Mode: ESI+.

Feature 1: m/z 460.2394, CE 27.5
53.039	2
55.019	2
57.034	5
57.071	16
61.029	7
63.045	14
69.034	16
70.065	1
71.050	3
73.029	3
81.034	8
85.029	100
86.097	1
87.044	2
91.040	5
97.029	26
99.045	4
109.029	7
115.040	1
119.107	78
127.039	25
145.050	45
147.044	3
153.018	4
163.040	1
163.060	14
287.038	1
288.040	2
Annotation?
Likely formula C18H34O12 ([M+NH4]+, ion C18H38NO12+). Estimated probability 1.00.
Peaks:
- m/z 57.034 C3H5O+
- m/z 57.071 C4H9+
- m/z 61.029 C2H5O2+
- m/z 63.045 C2H7O2+
- m/z 69.034 C4H5O+
- m/z 81.034 C5H5O+
- m/z 85.029 C4H5O2+
- m/z 91.040 C3H7O3+
- m/z 97.029 C5H5O2+
- m/z 99.045 C5H7O2+
- m/z 109.029 C6H5O2+
- m/z 119.107 C6H15O2+
- m/z 127.039 C6H7O3+
- m/z 145.050 C6H9O4+
- m/z 163.060 C6H11O5+
Possible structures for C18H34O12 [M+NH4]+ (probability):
- CCCCOCCOC1OC(CO)C(OC2OC(CO)C(O)C(O)C2O)C(O)C1O (in silico): 6%
- CCCCOCCOC1OC(COC2OC(CO)C(O)C(O)C2O)C(O)C(O)C1O (in silico): 4%
- other: 90%

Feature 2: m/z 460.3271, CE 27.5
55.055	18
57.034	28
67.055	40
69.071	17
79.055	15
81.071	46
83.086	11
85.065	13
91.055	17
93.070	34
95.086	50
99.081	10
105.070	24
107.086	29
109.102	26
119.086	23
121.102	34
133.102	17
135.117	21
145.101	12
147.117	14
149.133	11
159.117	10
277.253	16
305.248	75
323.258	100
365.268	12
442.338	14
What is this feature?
Likely formula C24H42O7 ([M+NH4]+, ion C24H46NO7+). Estimated probability 0.96.
Peaks:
- m/z 55.055 C4H7+
- m/z 57.034 C3H5O+
- m/z 67.055 C5H7+
- m/z 69.071 C5H9+
- m/z 79.055 C6H7+
- m/z 81.071 C6H9+
- m/z 83.086 C6H11+
- m/z 85.065 C5H9O+
- m/z 91.055 C7H7+
- m/z 93.070 C7H9+
- m/z 95.086 C7H11+
- m/z 99.081 C6H11O+
- m/z 105.070 C8H9+
- m/z 107.086 C8H11+
- m/z 109.102 C8H13+
- m/z 119.086 C9H11+
- m/z 121.102 C9H13+
- m/z 133.102 C10H13+
- m/z 135.117 C10H15+
- m/z 145.101 C11H13+
- m/z 147.117 C11H15+
- m/z 149.133 C11H17+
- m/z 159.117 C12H15+
- m/z 277.253 C19H33O+
- m/z 323.258 C20H35O3+

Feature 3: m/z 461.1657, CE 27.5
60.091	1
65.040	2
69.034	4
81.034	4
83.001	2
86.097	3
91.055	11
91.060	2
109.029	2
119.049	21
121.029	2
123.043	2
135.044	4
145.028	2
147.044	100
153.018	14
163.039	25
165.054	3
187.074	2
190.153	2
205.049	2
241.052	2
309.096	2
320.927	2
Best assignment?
Ion formula C20H29O12+; adduct and structure open. Estimated probability 1.00.
Peaks:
- m/z 91.055 C7H7+
- m/z 119.049 C8H7O+
- m/z 147.044 C9H7O2+
- m/z 153.018 C7H5O4+
- m/z 163.039 C9H7O3+

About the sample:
Study organism: Rosa multiflora
Acquired on: Q Exactive
Project: Reference metabolome of Rosa multiflora, several tissues, redundant spectra removed
